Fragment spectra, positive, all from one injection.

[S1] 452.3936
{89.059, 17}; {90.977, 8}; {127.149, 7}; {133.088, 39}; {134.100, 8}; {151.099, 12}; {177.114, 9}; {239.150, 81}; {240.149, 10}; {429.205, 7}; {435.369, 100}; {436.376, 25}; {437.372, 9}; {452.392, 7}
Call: Composition C24H54NO6+; not identified further. Class: Organooxygen compounds. (p = 1.00). Eluted at 454 s.
Peak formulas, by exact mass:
  127.149: C9H19+
  239.150: C10H23O6+
  435.369: C24H51O6+ loss of NH3
  452.392: C24H54NO6+ (precursor)

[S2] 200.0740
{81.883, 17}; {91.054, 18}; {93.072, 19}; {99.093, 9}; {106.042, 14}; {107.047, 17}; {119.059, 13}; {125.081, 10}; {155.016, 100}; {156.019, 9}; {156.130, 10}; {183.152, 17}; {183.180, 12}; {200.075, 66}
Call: Composition C9H14NO2S+; not identified further. (p = 0.96). Eluted at 236 s.
Peak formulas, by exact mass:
  91.054: C7H7+ loss of C2H7NO2S
  155.016: C7H7O2S+ loss of C2H7N
  200.075: C9H14NO2S+ (precursor)

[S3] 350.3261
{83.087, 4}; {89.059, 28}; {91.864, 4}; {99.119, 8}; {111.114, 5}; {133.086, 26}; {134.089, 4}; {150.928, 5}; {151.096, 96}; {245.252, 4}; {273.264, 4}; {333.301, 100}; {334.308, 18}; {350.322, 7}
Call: Likely formula C19H40O4 ([M+NH4]+, ion C19H44NO4+). Class: Organooxygen compounds. (p = 0.94). Eluted at 435 s.
Candidates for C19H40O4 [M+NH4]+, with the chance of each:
  2-[2-(2-tridecoxyethoxy)ethoxy]ethanol, CCCCCCCCCCCCCOCCOCCOCCO (50%)
  something else (50%)
Peak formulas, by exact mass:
  151.096: C6H15O4+ loss of C13H29N
  333.301: C19H41O4+ loss of NH3

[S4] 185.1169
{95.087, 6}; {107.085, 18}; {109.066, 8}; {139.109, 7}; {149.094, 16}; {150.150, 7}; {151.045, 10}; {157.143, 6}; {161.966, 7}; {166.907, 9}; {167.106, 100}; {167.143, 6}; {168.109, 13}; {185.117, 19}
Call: Likely formula C10H16O3 ([M+H]+, ion C10H17O3+). (p = 0.95). Eluted at 198 s.
Peak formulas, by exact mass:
  107.085: C8H11+ loss of C2H6O3
  109.066: C7H9O+ loss of C3H8O2
  167.106: C10H15O2+ loss of H2O
  185.117: C10H17O3+ (precursor)

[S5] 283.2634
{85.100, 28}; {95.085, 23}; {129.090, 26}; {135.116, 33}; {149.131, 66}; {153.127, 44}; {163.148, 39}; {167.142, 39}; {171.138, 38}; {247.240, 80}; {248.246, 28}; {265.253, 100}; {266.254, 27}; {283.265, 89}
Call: Composition C18H35O2+; not identified further. Class: Fatty Acyls. (p = 1.00). Eluted at 480 s.
Peak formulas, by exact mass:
  85.100: C6H13+ loss of C12H22O2
  95.085: C7H11+ loss of C11H24O2
  129.090: C7H13O2+ loss of C11H22
  135.116: C10H15+ loss of C8H20O2
  149.131: C11H17+ loss of C7H18O2
  153.127: C10H17O+ loss of C8H18O
  167.142: C11H19O+ loss of C7H16O
  171.138: C10H19O2+ loss of C8H16
  247.240: C18H31+ loss of 2 H2O
  265.253: C18H33O+ loss of H2O
  283.265: C18H35O2+ (precursor)

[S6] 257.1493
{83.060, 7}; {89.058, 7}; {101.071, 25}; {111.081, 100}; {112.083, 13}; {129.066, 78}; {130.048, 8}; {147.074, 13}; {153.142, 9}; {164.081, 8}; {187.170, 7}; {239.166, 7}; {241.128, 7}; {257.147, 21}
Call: Likely formula C12H20N2O4 ([M+H]+, ion C12H21N2O4+). Class: Carboxylic acids and derivatives. (p = 0.95). Eluted at 174 s.
Candidates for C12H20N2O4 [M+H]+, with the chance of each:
  N(2)-[(2E)-3-methylhex-2-enoyl]-glutamine, CCCC(C)=CC(=O)NC(CCC(N)=O)C(=O)O (30%)
  something else (70%)
Peak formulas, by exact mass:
  83.060: C4H7N2+ loss of C8H14O4
  89.058: C4H9O2+ loss of C8H12N2O2
  101.071: C4H9N2O+ loss of C8H12O3
  111.081: C7H11O+ loss of C5H10N2O3
  129.066: C5H9N2O2+ loss of C7H12O2
  257.147: C12H21N2O4+ (precursor)

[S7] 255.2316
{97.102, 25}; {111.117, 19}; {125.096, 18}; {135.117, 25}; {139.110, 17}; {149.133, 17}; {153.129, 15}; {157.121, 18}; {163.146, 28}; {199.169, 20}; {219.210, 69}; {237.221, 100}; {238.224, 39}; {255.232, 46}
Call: Composition C16H31O2+; not identified further. (p = 1.00). Eluted at 445 s.
Peak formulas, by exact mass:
  97.102: C7H13+ loss of C9H18O2
  111.117: C8H15+ loss of C8H16O2
  125.096: C8H13O+ loss of C8H18O
  135.117: C10H15+ loss of C6H16O2
  139.110: C9H15O+ loss of C7H16O
  157.121: C9H17O2+ loss of C7H14
  199.169: C12H23O2+ loss of C4H8
  219.210: C16H27+ loss of 2 H2O
  237.221: C16H29O+ loss of H2O
  255.232: C16H31O2+ (precursor)

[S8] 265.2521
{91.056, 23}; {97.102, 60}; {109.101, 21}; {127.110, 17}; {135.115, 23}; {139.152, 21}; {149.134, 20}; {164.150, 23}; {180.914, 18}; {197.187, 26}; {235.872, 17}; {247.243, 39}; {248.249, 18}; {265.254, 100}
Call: Composition C18H33O+; not identified further. Class: Fatty Acyls. (p = 0.95). Eluted at 480 s.
Peak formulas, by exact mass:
  97.102: C7H13+ loss of C11H20O
  109.101: C8H13+ loss of C10H20O
  127.110: C8H15O+ loss of C10H18
  135.115: C10H15+ loss of C8H18O
  149.134: C11H17+ loss of C7H16O
  247.243: C18H31+ loss of H2O
  265.254: C18H33O+ (precursor)

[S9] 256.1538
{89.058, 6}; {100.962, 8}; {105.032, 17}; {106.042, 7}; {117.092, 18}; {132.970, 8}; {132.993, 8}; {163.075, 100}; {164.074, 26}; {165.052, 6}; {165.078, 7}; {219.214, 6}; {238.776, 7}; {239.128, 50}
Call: Likely formula C13H18O4 ([M+NH4]+, ion C13H22NO4+). Class: Benzene and substituted derivatives. (p = 0.94). Eluted at 254 s.
Peak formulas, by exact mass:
  89.058: C4H9O2+ loss of C9H13NO2
  105.032: C7H5O+ loss of C6H17NO3
  117.092: C6H13O2+ loss of C7H9NO2
  163.075: C10H11O2+ loss of C3H11NO2
  239.128: C13H19O4+ loss of NH3

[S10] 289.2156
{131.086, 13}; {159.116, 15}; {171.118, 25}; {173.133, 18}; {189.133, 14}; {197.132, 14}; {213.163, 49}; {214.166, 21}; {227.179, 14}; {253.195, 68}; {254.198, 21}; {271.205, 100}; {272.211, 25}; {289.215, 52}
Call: Likely formula C19H28O2 ([M+H]+, ion C19H29O2+). (p = 0.93). Eluted at 304 s.
Candidates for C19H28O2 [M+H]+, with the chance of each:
  Dehydroepiandrosterone, CC12CCC3C(CC=C4CC(O)CCC43C)C1CCC2=O (13%)
  something else (87%)
Peak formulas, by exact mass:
  131.086: C10H11+ loss of C9H18O2
  159.116: C12H15+ loss of C7H14O2
  171.118: C13H15+ loss of C6H14O2
  173.133: C13H17+ loss of C6H12O2
  213.163: C16H21+ loss of C3H8O2
  227.179: C17H23+ loss of C2H6O2
  253.195: C19H25+ loss of 2 H2O
  271.205: C19H27O+ loss of H2O
  289.215: C19H29O2+ (precursor)

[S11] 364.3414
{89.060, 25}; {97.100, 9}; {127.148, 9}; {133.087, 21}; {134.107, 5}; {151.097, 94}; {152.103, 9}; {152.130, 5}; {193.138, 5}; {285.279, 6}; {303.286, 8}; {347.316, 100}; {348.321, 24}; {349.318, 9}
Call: Likely formula C20H42O4 ([M+NH4]+, ion C20H46NO4+). Class: Organooxygen compounds. (p = 0.94). Eluted at 457 s.
Candidates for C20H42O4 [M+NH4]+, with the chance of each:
  2-[2-(2-tetradecoxyethoxy)ethoxy]ethanol, CCCCCCCCCCCCCCOCCOCCOCCO (47%)
  something else (53%)
Peak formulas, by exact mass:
  97.100: C7H13+
  127.148: C9H19+
  151.097: C6H15O4+
  285.279: C18H37O2+ loss of C2H9NO2
  303.286: C18H39O3+ loss of C2H7NO
  347.316: C20H43O4+ loss of NH3

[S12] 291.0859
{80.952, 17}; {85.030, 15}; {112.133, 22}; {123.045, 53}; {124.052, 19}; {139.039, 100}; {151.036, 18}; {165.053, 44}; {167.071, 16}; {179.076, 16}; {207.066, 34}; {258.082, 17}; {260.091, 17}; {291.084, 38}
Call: Composition C15H15O6+; not identified further. Class: Flavonoids. (p = 1.00). Eluted at 131 s.
Candidates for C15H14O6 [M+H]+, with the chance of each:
  epicatechin, Oc1cc(O)c2c(c1)OC(c1ccc(O)c(O)c1)C(O)C2 (24%)
  2-(2,3-dihydroxyphenyl)-3,4-dihydro-2H-chromene-3,5,7-triol, Oc1cc(O)c2c(c1)OC(c1cccc(O)c1O)C(O)C2 (5%)
  3`,4,4`,5,7-Pentahydroxyflavan, Oc1cc(O)c2c(c1)OC(c1ccc(O)c(O)c1)CC2O (4%)
  something else (67%)
Peak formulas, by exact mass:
  123.045: C7H7O2+ loss of C8H8O4
  139.039: C7H7O3+ loss of C8H8O3
  165.053: C9H9O3+ loss of C6H6O3
  167.071: C9H11O3+ loss of C6H4O3
  207.066: C11H11O4+ loss of C4H4O2
  291.084: C15H15O6+ (precursor)

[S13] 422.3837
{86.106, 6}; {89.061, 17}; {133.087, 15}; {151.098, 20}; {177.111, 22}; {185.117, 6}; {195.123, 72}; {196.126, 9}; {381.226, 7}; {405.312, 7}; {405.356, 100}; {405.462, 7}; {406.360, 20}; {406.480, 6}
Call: Likely formula C23H48O5 ([M+NH4]+, ion C23H52NO5+). Class: Organooxygen compounds. (p = 0.94). Eluted at 476 s.
Candidates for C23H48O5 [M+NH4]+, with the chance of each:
  2-[2-[2-(2-pentadecoxyethoxy)ethoxy]ethoxy]ethanol, CCCCCCCCCCCCCCCOCCOCCOCCOCCO (46%)
  CC(C)CCCC(C)CCCC(C)CCOCCOCCOCCOCCO (3%)
  something else (51%)
Peak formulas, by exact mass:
  185.117: C10H17O3+
  195.123: C8H19O5+
  405.356: C23H49O5+ loss of NH3

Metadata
Sample origin: Homo sapiens
Acquired on: maXis
Study design: Skin swabs from healthy volunteers were collected weekly over 9 weeks while beauty product use was stopped, then a set of common products was applied, then normal routines resumed. The study asks how personal care products change skin chemistry and how long their ingredients persist.
Treatment: personal products resumed
Material: skin swab, Armpit
Time: week 8
Method: C18 positive ESI, maXis Q-TOF
Clinical group: healthy
Title: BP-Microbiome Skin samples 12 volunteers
